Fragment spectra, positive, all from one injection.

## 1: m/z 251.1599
60-100%: 72.0811 [C4H10N+] | 25-60%: 84.0809 [C5H10N+] 251.1600 [C10H23N2O5+ (precursor)] | 5-25%: 70.0654 [C4H8N+] 95.0604 [C5H7N2+] 130.0862 [C6H12NO2+] 198.1122 [C10H16NO3+ loss of 2 H2O + NH3] 215.1391 [C10H19N2O3+ loss of 2 H2O] 216.1231 [C10H18NO4+ loss of H2O + NH3] 233.1493 [C10H21N2O4+ loss of H2O] 234.0974 234.1333 [C10H20NO5+ loss of NH3] 236.0523 | 0-5%: 73.0844 84.0444 84.9597 89.1074 101.1073 102.0548 104.1069 110.0712 126.0547 128.0701 144.0658 162.0758 [C6H12NO4+ loss of C4H11NO] 199.1150 216.0898 217.1263
Annotation: Ion C10H23N2O5+, likely [M+H]+ of C10H22N2O5; structure open. Likely class: Organooxygen compounds. (p = 0.97). It comes off at 14 s.
Candidates for C10H22N2O5 [M+H]+, with the chance of each: NCCCCNCC(=O)C(O)C(O)C(O)CO (in silico) 0.05 | NCCCCNCC1(O)OC(CO)C(O)C1O (in silico) 0.04 | NCCCCNCC1(O)OCC(O)C(O)C1O (in silico) 0.03 | other 0.88

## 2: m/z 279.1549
60-100%: 84.0809 [C5H10N+] 128.0706 [C6H10NO2+] | 25-60%: 104.1070 [C5H14NO+] 130.0862 [C6H12NO2+] 221.0186 225.1234 [C11H17N2O3+ loss of 3 H2O] 279.1546 [C11H23N2O6+ (precursor)] | 5-25%: 81.0337 [C5H5O+] 82.0652 [C5H8N+] 85.0842 86.0965 [C5H12N+] 96.0444 [C5H6NO+] 97.0284 [C5H5O2+] 98.0600 [C5H8NO+] 129.0742 131.0898 147.1128 [C6H15N2O2+] 164.1070 [C10H14NO+] 164.9199 180.1020 [C10H14NO2+ loss of CH9NO4] 208.0966 [C11H14NO3+ loss of H9NO3] 214.1264 226.1272 243.1337 [C11H19N2O4+ loss of 2 H2O] 244.1178 [C11H18NO5+ loss of H2O + NH3] 250.9150 261.1444 [C11H21N2O5+ loss of H2O] 262.0923
Annotation: Ion C11H23N2O6+, likely [M+H]+ of C11H22N2O6; structure open. Likely class: Carboxylic acids and derivatives. (p = 0.98). It comes off at 14 s.
Candidates for C11H22N2O6 [M+H]+, with the chance of each: NC(CCCCNCC(=O)C(O)C(O)CO)C(=O)O 0.40 | NC(CCCCNCC1(O)OCC(O)C1O)C(=O)O 0.23 | other 0.37

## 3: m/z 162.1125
60-100%: 162.1124 [C7H16NO3+ (precursor)] | 25-60%: 103.0389 [C4H7O3+ loss of C3H9N] | 5-25%: 60.0812 [C3H10N+] 84.0445 [C4H6NO+ loss of C3H10O2] 85.0285 [C4H5O2+ loss of C3H11NO] 102.0549 [C4H8NO2+ loss of C3H8O] 102.0913 [C5H12NO+ loss of C2H4O2] 116.0705 [C5H10NO2+ loss of C2H6O] 133.0344 | 0-5%: 56.0499 [C3H6N+] 58.0655 [C3H8N+] 70.0654 [C4H8N+ loss of C3H8O3] 72.0810 [C4H10N+ loss of C3H6O3] 73.0286 [C3H5O2+ loss of C4H11NO] 74.0603 [C3H8NO+ loss of C4H8O2] 84.0808 [C5H10N+ loss of C2H6O3] 87.0441 [C4H7O2+ loss of C3H9NO] 90.0549 [C3H8NO2+ loss of C4H8O] 96.0443 [C5H6NO+ loss of C2H10O2] 97.0283 98.0600 [C5H8NO+ loss of C2H8O2] 104.0422 126.0912 [C7H12NO+ loss of 2 H2O] 130.0498 143.0187 144.0654 144.1018 [C7H14NO2+ loss of H2O] 151.0451
Annotation: Ion formula C7H16NO3+; adduct and structure open. Likely class: Organonitrogen compounds. (p = 1.00). It comes off at 18 s.

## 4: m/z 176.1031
60-100%: 70.0654 [C4H8N+] 113.0709 [C5H9N2O+ loss of CH5NO2] 159.0763 [C6H11N2O3+ loss of NH3] | 25-60%: 87.0441 98.0600 115.0865 [C5H11N2O+ loss of CH3NO2] 116.0705 [C5H10NO2+ loss of CH4N2O] 130.0973 [C5H12N3O+ loss of CH2O2] 176.1031 [C6H14N3O3+ (precursor)] | 5-25%: 60.0560 71.0494 72.0810 83.0604 84.0444 84.0808 90.0549 111.0552 112.0756 114.0549 [C5H8NO2+ loss of CH6N2O] 129.0656 129.0739 130.0498 130.0863 131.0187 140.0704 157.0608 158.0810 160.0802
Annotation: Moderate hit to Citrulline, NC(=O)NCCCC(N)C(=O)O; C6H13N3O3 as [M+H]+. The formula is firmer than the structure. Belongs to Organic acids and derivatives / Carboxylic acids and derivatives. It comes off at 18 s.

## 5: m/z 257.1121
60-100%: 257.1135 [C11H17N2O5+ (precursor)] | 25-60%: 104.1070 [C5H14NO+] 123.0552 [C6H7N2O+] 155.0815 [C7H11N2O2+] 239.1025 [C11H15N2O4+ loss of H2O] | 5-25%: 69.0338 [C4H5O+] 70.0655 [C4H8N+] 73.0287 [C3H5O2+] 83.0605 [C4H7N2+] 84.0809 [C5H10N+] 97.0284 [C5H5O2+] 110.0713 114.0549 [C5H8NO2+] 114.0662 124.0393 [C6H6NO2+] 141.0658 [C6H9N2O2+] 145.0344 145.1335 167.1180 [C9H15N2O+ loss of C2H2O4] 194.0802 [C10H12NO3+ loss of CH5NO2] 196.0724 [C10H12O4+•] 240.0870 [C11H14NO5+ loss of NH3] | 0-5%: 72.0811 [C4H10N+] 86.0965 [C5H12N+] 156.0869 210.0764 [C10H12NO4+ loss of CH5NO] 212.1039 240.1057
Annotation: Ion C11H17N2O5+, likely [M+H]+ of C11H16N2O5; structure open. (p = 0.71). It comes off at 19 s.
Candidates for C11H16N2O5 [M+H]+, with the chance of each: O=C(O)C1CCCN1C(=O)C1CCCN1C(=O)O 0.11 | other 0.89

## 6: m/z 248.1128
60-100%: 72.0811 [C4H10N+] 118.0863 [C5H12NO2+] 230.1020 [C10H16NO5+ loss of H2O] | 25-60%: 74.0603 [C3H8NO+] 84.0445 [C4H6NO+] 84.0809 [C5H10N+] 85.0286 [C4H5O2+] 102.0550 [C4H8NO2+] 120.0655 [C4H10NO3+] 132.1131 148.0605 [C5H10NO4+] 212.0915 [C10H14NO4+ loss of 2 H2O] 248.1131 [C10H18NO6+ (precursor)] | 5-25%: 70.0655 [C4H8N+] 100.0757 [C5H10NO+] 116.0706 [C5H10NO2+] 128.0706 [C6H10NO2+] 129.0033 130.0499 [C5H8NO3+] 131.1179 132.1019 [C6H14NO2+] 143.0189 147.0140 161.0296 184.0968 [C9H14NO3+ loss of CH2O2 + H2O] 189.0242 202.1074 [C9H16NO4+ loss of CH2O2] 231.1003
Annotation: Ion C10H18NO6+, likely [M+H]+ of C10H17NO6; structure open. (p = 0.96). It comes off at 19 s.

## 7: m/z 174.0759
60-100%: 128.0704 [C6H10NO2+ loss of CH2O2] | 5-25%: 70.0654 [C4H8N+] 82.0652 [C5H8N+ loss of C2H4O4] 114.0549 [C5H8NO2+ loss of C2H4O2] 116.0705 [C5H10NO2+ loss of C2H2O2] 129.0737 157.0607 174.0759 [C7H12NO4+ (precursor)] | 0-5%: 55.0547 60.0560 68.0498 [C4H6N+] 72.0810 83.0604 84.0444 100.0756 [C5H10NO+ loss of C2H2O3] 101.0597 102.0549 [C4H8NO2+ loss of C3H4O2] 111.0552 112.0756 115.0866 128.1064 129.0655 130.0497 156.1019
Annotation: Level 3: related to the [M+H]+ ion of a known compound, CCC(NC(C)C(=O)O)C(=O)O, with -H2 (-2.0157 Da). Formula C7H11NO4, [M+H]+. The link is tentative. It comes off at 19 s.

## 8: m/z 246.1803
60-100%: 72.0811 [C4H10N+] | 25-60%: 148.0604 | 5-25%: 55.0547 [C4H7+] 70.0654 [C4H8N+] 84.0445 [C4H6NO+] 84.0809 [C5H10N+] 86.0965 [C5H12N+] 102.0549 [C4H8NO2+] 114.0661 [C4H8N3O+] 114.0913 [C6H12NO+] 115.0501 [C4H7N2O2+] 116.0706 [C5H10NO2+] 128.0706 [C6H10NO2+] 129.1022 [C6H13N2O+] 130.0498 [C5H8NO3+] 131.1178 [C6H15N2O+] 132.1019 [C6H14NO2+] 138.0550 227.1025 229.1543 [C11H21N2O3+ loss of NH3] 246.1808 [C11H24N3O3+ (precursor)] | 0-5%: 100.0756 [C5H10NO+] 112.0757 [C6H10NO+] 130.0864 [C6H12NO2+] 174.0402 200.0554 200.1279 229.1191
Annotation: Ion C11H24N3O3+, likely [M+H]+ of C11H23N3O3; structure open. Likely class: Carboxylic acids and derivatives. (p = 0.91). It comes off at 20 s.
Candidates for C11H23N3O3 [M+H]+, with the chance of each: Lysylvaline, CC(C)C(NC(=O)C(N)CCCCN)C(=O)O 0.06 | Valyllysine, CC(C)C(N)C(=O)NC(CCCCN)C(=O)O 0.05 | other 0.89

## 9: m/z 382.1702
60-100%: 232.1180 [C10H18NO5+] | 25-60%: 118.0862 [C5H12NO2+] 132.1019 [C6H14NO2+] 364.1609 [C15H26NO9+ loss of H2O] | 5-25%: 57.0340 [C3H5O+] 70.0654 [C4H8N+] 72.0811 [C4H10N+] 73.0287 [C3H5O2+] 84.0809 [C5H10N+] 97.0285 [C5H5O2+] 100.0757 [C5H10NO+] 101.0598 [C5H9O2+] 110.0713 130.0863 [C6H12NO2+] 137.0455 138.0551 [C7H8NO2+] 148.0603 [C5H10NO4+] 156.0768 191.1176 196.0967 [C10H14NO3+] 214.1073 [C10H16NO4+] 233.1212 250.1284 [C10H20NO6+] 254.1495 320.1964 338.2069 365.1609 382.1688 [C15H28NO10+ (precursor)]
Annotation: Ion C15H28NO10+, likely [M+H]+ of C15H27NO10; structure open. Likely class: Carboxylic acids and derivatives. (p = 0.92). It comes off at 20 s.

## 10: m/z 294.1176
60-100%: 258.0969 [C11H16NO6+ loss of 2 H2O] 276.1075 [C11H18NO7+ loss of H2O] 294.1176 [C11H20NO8+ (precursor)] | 25-60%: 84.0808 [C5H10N+] 138.0549 [C7H8NO2+] 196.0968 [C10H14NO3+ loss of CH6O5] | 5-25%: 72.0810 [C4H10N+] 81.0336 [C5H5O+] 84.0445 [C4H6NO+] 96.0444 [C5H6NO+] 97.0284 [C5H5O2+] 100.0756 [C5H10NO+] 101.0597 [C5H9O2+] 112.0757 [C6H10NO+] 118.0862 [C5H12NO2+] 126.0549 [C6H8NO2+] 130.0862 [C6H12NO2+] 144.0655 [C6H10NO3+] 150.0913 [C9H12NO+] 168.0654 [C8H10NO3+] 178.0861 [C10H12NO2+] 186.0761 [C8H12NO4+] 211.0713 230.1023 [C10H16NO5+ loss of CH2O2 + H2O] 240.0865 [C11H14NO5+ loss of 3 H2O] 248.1128 [C10H18NO6+ loss of CH2O2] 259.1004 277.1120
Annotation: Ion C11H20NO8+, likely [M+H]+ of C11H19NO8; structure open. (p = 0.96). It comes off at 20 s.
Candidates for C11H19NO8 [M+H]+, with the chance of each: CC(C)C(NC(=O)C1OC(O)C(O)C(O)C1O)C(=O)O (in silico) 0.14 | CC(C)C(NC(=O)C(O)C(O)C(O)C(O)C=O)C(=O)O (in silico) 0.03 | other 0.83

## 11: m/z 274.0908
60-100%: 97.0284 [C5H5O2+] 130.0498 [C5H8NO3+] | 25-60%: 137.0457 238.0709 [C11H12NO5+ loss of 2 H2O] | 5-25%: 70.0654 [C4H8N+] 84.0445 [C4H6NO+] 84.0809 [C5H10N+] 109.0284 [C6H5O2+] 114.0549 [C5H8NO2+] 114.0661 125.0709 127.0390 [C6H7O3+] 131.0533 142.0498 [C6H8NO3+] 154.0498 [C7H8NO3+] 164.0706 [C9H10NO2+] 192.0654 [C10H10NO3+ loss of CH6O4] 226.0710 [C10H12NO5+ loss of CH4O2] 228.0984 239.0745 256.0808 [C11H14NO6+ loss of H2O] | 0-5%: 81.0336 98.0313 115.0865 116.0706 [C5H10NO2+] 159.0764 210.0764 257.1137
Annotation: Ion formula C11H16NO7+; adduct and structure open. Likely class: Carboxylic acids and derivatives. (p = 0.99). It comes off at 20 s.
Candidates for C11H17NO8 [M+H-H2O]+, with the chance of each: N-Fructosyl pyroglutamate, O=C(O)C1CCC(=O)N1CC1(O)OC(CO)C(O)C1O 0.12 | O=C(O)C1CCC(=O)N1CC1(O)OCC(O)C(O)C1O 0.07 | O=C(CN1C(=O)CCC1C(=O)O)C(O)C(O)C(O)CO 0.04 | other 0.77

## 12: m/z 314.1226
60-100%: 250.1072 [C13H16NO4+ loss of CH2O2 + H2O] 296.1121 [C14H18NO6+ loss of H2O] | 25-60%: 136.0757 [C8H10NO+] 165.0546 [C9H9O3+] 278.1019 [C14H16NO5+ loss of 2 H2O] | 5-25%: 70.0654 [C4H8N+] 84.0809 [C5H10N+] 107.0491 [C7H7O+] 114.0550 [C5H8NO2+] 119.0492 [C8H7O+] 123.0439 [C7H7O2+] 131.0577 132.0657 [C5H10NO3+] 147.0440 [C9H7O2+] 148.0756 [C9H10NO+] 152.0565 154.0500 [C7H8NO3+] 160.0758 [C10H10NO+] 182.0807 [C9H12NO3+] 194.0810 [C10H12NO3+] 238.0711 [C11H12NO5+ loss of C3H8O2] 251.1112 255.0971 268.1179 [C13H18NO5+ loss of CH2O2] 279.1051 280.0811 [C13H14NO6+ loss of CH6O] 297.1151 314.1223 [C14H20NO7+ (precursor)]
Annotation: Ion C14H20NO7+, likely [M+H]+ of C14H19NO7; structure open. Likely class: Carboxylic acids and derivatives. (p = 0.99). It comes off at 22 s.
Candidates for C14H19NO7 [M+H]+, with the chance of each: O=C(O)C(Cc1ccc(O)cc1)NCC1(O)OCC(O)C1O (in silico) 0.13 | O=C(O)C(Cc1ccc(O)cc1)NCC(=O)C(O)C(O)CO (in silico) 0.06 | other 0.81

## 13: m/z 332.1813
60-100%: 72.0811 [C4H10N+] 84.0809 [C5H10N+] | 25-60%: 70.0655 [C4H8N+] 86.0966 [C5H12N+] 114.0663 [C4H8N3O+] 116.0707 [C5H10NO2+] 128.0706 [C6H10NO2+] 129.1023 [C6H13N2O+] 130.0863 [C6H12NO2+] 136.0618 171.1493 [C9H19N2O+] 224.0458 | 5-25%: 81.0337 [C5H5O+] 84.0445 [C4H6NO+] 102.0551 [C4H8NO2+] 112.0758 [C6H10NO+] 118.0863 [C5H12NO2+] 130.0500 [C5H8NO3+] 140.0707 [C7H10NO2+] 143.1178 [C7H15N2O+] 147.0764 [C5H11N2O3+] 147.1129 [C6H15N2O2+] 157.1334 [C8H17N2O+] 158.1179 [C8H16NO2+] 199.1078 [C9H15N2O3+] 199.1440 [C10H19N2O2+] 223.0425 225.0370
Annotation: Ion C14H26N3O6+, likely [M+H]+ of C14H25N3O6; structure open. (p = 0.93). It comes off at 27 s.
Candidates for C14H25N3O6 [M+H]+, with the chance of each: Val-Val-Asp, CC(C)C(N)C(=O)NC(C(=O)NC(CC(=O)O)C(=O)O)C(C)C 0.16 | other 0.84

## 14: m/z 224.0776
60-100%: 178.0723 [C7H8N5O+ loss of CH2O2] | 25-60%: 108.0444 [C6H6NO+] 224.0774 [C8H10N5O3+ (precursor)] | 5-25%: 178.0498 179.0752 206.0451 | 0-5%: 60.0812 80.0496 [C5H6N+] 84.0809 109.0477 123.0440 134.0599 136.0396 136.0755 153.0407 160.0394 165.0544 179.0540 179.1171 183.0648 195.0765 206.0664 206.1294 207.0485
Annotation: Ion C8H10N5O3+, likely [M+H]+ of C8H9N5O3; structure open. (p = 0.97). It comes off at 27 s.
Candidates for C8H9N5O3 [M+H]+, with the chance of each: 2-[(6-oxo-1,7-dihydropurin-2-yl)amino]propanoic acid, CC(Nc1nc2nc[nH]c2c(=O)[nH]1)C(=O)O 0.43 | N2-Carboxyethyl-guanine, O=C(O)CCNc1nc2nc[nH]c2c(=O)[nH]1 0.24 | other 0.33

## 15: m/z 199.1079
60-100%: 163.0866 [C9H11N2O+ loss of 2 H2O] 181.0971 [C9H13N2O2+ loss of H2O] 199.1076 [C9H15N2O3+ (precursor)] | 25-60%: 121.0760 [C7H9N2+ loss of C2H6O3] 128.0706 [C6H10NO2+ loss of C3H5NO] 135.0916 [C8H11N2+ loss of CH2O2 + H2O] 182.0811 [C9H12NO3+ loss of NH3] | 5-25%: 70.0654 [C4H8N+] 72.0810 [C4H10N+] 74.0966 [C4H12N+] 84.0445 [C4H6NO+] 84.0809 [C5H10N+] 86.0965 [C5H12N+] 100.0756 [C5H10NO+ loss of C4H5NO2] 109.0761 [C6H9N2+ loss of C3H6O3] 110.0601 [C6H8NO+ loss of C3H7NO2] 126.0915 [C7H12NO+ loss of C2H3NO2] 133.0759 [C8H9N2+ loss of CH6O3] 136.0757 [C8H10NO+ loss of CH5NO2] 137.0709 [C7H9N2O+ loss of C2H6O2] 144.1021 [C7H14NO2+ loss of C2HNO] 151.0868 [C8H11N2O+ loss of CH4O2] 152.0451 152.0706 [C8H10NO2+ loss of CH5NO] 154.0862 [C8H12NO2+ loss of CH3NO] 164.0903 172.0968 [C8H14NO3+ loss of HCN] 182.1000
Annotation: Ion C9H15N2O3+, likely [M+H]+ of C9H14N2O3; structure open. (p = 0.95). It comes off at 29 s.
Candidates for C9H14N2O3 [M+H]+, with the chance of each: 2-Methyl-3-(2',3',4'-trihydroxybutyl)pyrazine, Cc1nccnc1CC(O)C(O)CO 0.36 | 4-(6-methylpyrazin-2-yl)butane-1,2,3-triol, Cc1cncc(CC(O)C(O)CO)n1 0.13 | other 0.51

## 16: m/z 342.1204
60-100%: 70.0655 [C4H8N+] 116.0706 [C5H10NO2+] 120.0808 [C8H10N+] 306.0965 [C15H16NO6+ loss of 2 H2O] | 25-60%: 72.0811 [C4H10N+] 84.0809 [C5H10N+] 91.0542 [C7H7+] 130.0652 [C9H8N+] 166.0861 [C9H12NO2+] 198.0914 [C13H12NO+] 244.0964 [C14H14NO3+ loss of CH6O5] 278.1017 [C14H16NO5+ loss of CH2O2 + H2O] 296.1120 [C14H18NO6+ loss of CH2O2] 324.1070 [C15H18NO7+ loss of H2O] 342.1185 [C15H20NO8+ (precursor)] | 5-25%: 84.0444 [C4H6NO+] 86.0965 [C5H12N+] 98.0964 [C6H12N+] 110.0711 129.1022 130.0863 [C6H12NO2+] 144.0808 [C10H10N+] 162.0911 [C10H12NO+] 166.0619 [C9H10O3+•] 171.0804 [C12H11O+] 181.0970 195.0768 307.0982
Annotation: Ion C15H20NO8+, likely [M+H]+ of C15H19NO8; structure open. (p = 0.96). It comes off at 30 s.
Candidates for C15H19NO8 [M+H]+, with the chance of each: O=C(O)C(Cc1ccccc1)NC(=O)C1OC(O)C(O)C(O)C1O (in silico) 0.15 | O=CC(O)C(O)C(O)C(O)C(=O)NC(Cc1ccccc1)C(=O)O (in silico) 0.03 | other 0.82

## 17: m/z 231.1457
60-100%: 114.0662 [C4H8N3O+] | 5-25%: 84.0809 [C5H10N+] 97.0284 [C5H5O2+] 100.0756 [C5H10NO+] 101.0233 [C4H5O3+] 114.0914 [C6H12NO+] 115.0389 [C5H7O3+] 125.0233 [C6H5O3+] 126.0913 [C7H12NO+] 189.1234 [C8H17N2O3+ loss of CH2N2] 214.1065 231.1458 [C9H19N4O3+ (precursor)] | 0-5%: 70.0655 72.0810 [C4H10N+] 83.0493 86.0965 [C5H12N+] 95.0491 99.0440 [C5H7O2+] 102.0550 113.0597 115.0697 118.0862 [C5H12NO2+] 149.0597 165.0546 186.1125 195.0650 196.0960 213.0755
Annotation: Ion C9H19N4O3+, likely [M+H]+ of C9H18N4O3; structure open. Likely class: Carboxylic acids and derivatives. (p = 0.97). It comes off at 30 s.
Candidates for C9H18N4O3 [M+H]+, with the chance of each: CC(C)C(NC(=O)CN(C)C(=N)N)C(=O)O 0.30 | CC(NC(=N)N)C(=O)NC(C(=O)O)C(C)C (in silico) 0.07 | other 0.63

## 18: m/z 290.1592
60-100%: 85.0285 [C4H5O2+] 290.1593 [C13H24NO6+ (precursor)] | 25-60%: 60.0812 [C3H10N+] 86.0965 [C5H12N+] 111.0440 [C6H7O2+] 129.0546 [C6H9O3+] 143.1179 213.0757 [C10H13O5+ loss of C3H11NO] | 5-25%: 70.0655 [C4H8N+] 72.0811 [C4H10N+] 74.0603 [C3H8NO+] 75.0556 84.0809 [C5H10N+] 100.0756 [C5H10NO+] 101.0597 [C5H9O2+] 116.0707 [C5H10NO2+] 120.0657 [C4H10NO3+] 128.0706 [C6H10NO2+] 144.1021 [C7H14NO2+] 146.0812 [C6H12NO3+] 147.0652 [C6H11O4+] 171.1128 173.1285 186.0218 187.1441 231.0862 [C10H15O6+ loss of C3H9N] | 0-5%: 110.0714 130.0864 [C6H12NO2+]
Annotation: Level 3: CAR 6:1;O2 | C13H23NO6 | [M+H]+. The places of the oxygens and of any double bond are not determined. It comes off at 31 s.

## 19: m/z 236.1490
60-100%: 148.0969 [C6H14NO3+ loss of C4H8O2] 218.1389 [C10H20NO4+ loss of H2O] | 25-60%: 70.0655 [C4H8N+] 84.0809 [C5H10N+] 86.0965 [C5H12N+] 88.0757 [C4H10NO+] 100.0756 [C5H10NO+] 130.0863 [C6H12NO2+] 136.0757 [C8H10NO+] 146.0602 158.1177 [C8H16NO2+ loss of C2H6O3] 174.0549 192.0654 200.1283 [C10H18NO3+ loss of 2 H2O] 236.1489 [C10H22NO5+ (precursor)] | 5-25%: 71.0495 [C4H7O+] 72.0811 [C4H10N+] 74.0603 [C3H8NO+] 94.0652 [C6H8N+] 112.0758 [C6H10NO+] 113.0597 [C6H9O2+] 129.1022 131.0702 [C6H11O3+] 166.1075 [C6H16NO4+ loss of C4H6O] 172.0970 [C8H14NO3+ loss of C2H8O2] 190.0863 191.1181 218.0960
Annotation: Ion C10H22NO5+, likely [M+H]+ of C10H21NO5; structure open. (p = 0.77). It comes off at 32 s.
Candidates for C10H21NO5 [M+H]+, with the chance of each: N-(2,4,5,6-tetrahydroxyhexyl)butanamide, CCCC(=O)NCC(O)CC(O)C(O)CO 0.04 | N-(2,3,5,6-tetrahydroxyhexyl)butanamide, CCCC(=O)NCC(O)C(O)CC(O)CO 0.04 | N-(2,3,4,6-tetrahydroxyhexyl)butanamide, CCCC(=O)NCC(O)C(O)C(O)CCO 0.03 | other 0.89

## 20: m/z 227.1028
60-100%: 116.0706 [C5H10NO2+] | 25-60%: 70.0654 [C4H8N+] 84.0445 [C4H6NO+] 227.1027 [C10H15N2O4+ (precursor)] | 5-25%: 117.0739 138.0549 [C7H8NO2+ loss of C3H7NO2] 139.0389 [C7H7O3+ loss of C3H8N2O] 154.0498 [C7H8NO3+ loss of C3H7NO] 181.0971 [C9H13N2O2+ loss of CH2O2] 182.0448 [C8H8NO4+ loss of C2H7N] 209.0920 [C10H13N2O3+ loss of H2O] | 0-5%: 71.0688 74.0239 85.0477 96.0444 110.0600 111.0440 114.0550 124.0391 126.0547 142.0498 156.0655 168.0291 182.1004 186.0396 200.0553
Annotation: Ion formula C10H15N2O4+; adduct and structure open. Likely class: Carboxylic acids and derivatives. (p = 1.00). It comes off at 32 s.

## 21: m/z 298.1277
60-100%: 234.1124 [C13H16NO3+ loss of CH2O2 + H2O] 262.1071 [C14H16NO4+ loss of 2 H2O] 280.1174 [C14H18NO5+ loss of H2O] | 25-60%: 120.0807 [C8H10N+] 132.0807 [C9H10N+] | 5-25%: 84.0809 87.0316 91.0542 [C7H7+] 130.0651 [C9H8N+] 131.0577 144.0807 [C10H10N+] 156.0808 [C11H10N+] 162.0914 [C10H12NO+] 166.0862 [C9H12NO2+] 178.0862 [C10H12NO2+] 192.1016 [C11H14NO2+] 198.0912 [C13H12NO+] 216.1020 [C13H14NO2+ loss of CH6O4] 235.1158 244.0966 [C14H14NO3+ loss of 3 H2O] 252.1228 [C13H18NO4+ loss of CH2O2] 263.1104 281.1207 | 0-5%: 85.0285 [C4H5O2+] 115.0389 121.0841 174.0913 [C11H12NO+] 255.1335
Annotation: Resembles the [M+H]+ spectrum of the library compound (O=CC(NC(Cc1ccccc1)C(=O)O)C(O)C(O)C(O)CO, m/z 328.1391); the precursor differs by -CH2O. That gives C14H19NO6 ([M+H]+). Treat the relationship as a lead only. It comes off at 32 s.

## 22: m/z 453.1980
60-100%: 227.1028 [C10H15N2O4+] | 25-60%: 116.0706 [C5H10NO2+] | 5-25%: 70.0654 [C4H8N+] 84.0445 [C4H6NO+] 181.0973 [C9H13N2O2+] 209.0921 [C10H13N2O3+] 228.1061 | 0-5%: 72.0812 74.0602 84.0809 86.0967 110.0712 117.0739 120.0807 166.0863 228.0500 233.1503
Annotation: Ion formula C20H29N4O8+; adduct and structure open. (p = 0.93). It comes off at 34 s.

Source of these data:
Species: Mus musculus
Instrument: Q Exactive
Preparation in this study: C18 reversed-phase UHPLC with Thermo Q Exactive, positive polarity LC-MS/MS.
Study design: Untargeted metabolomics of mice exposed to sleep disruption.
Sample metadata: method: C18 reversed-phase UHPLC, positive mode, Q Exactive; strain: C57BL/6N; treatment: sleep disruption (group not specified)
Data set: ONR MouseStudy
MassIVE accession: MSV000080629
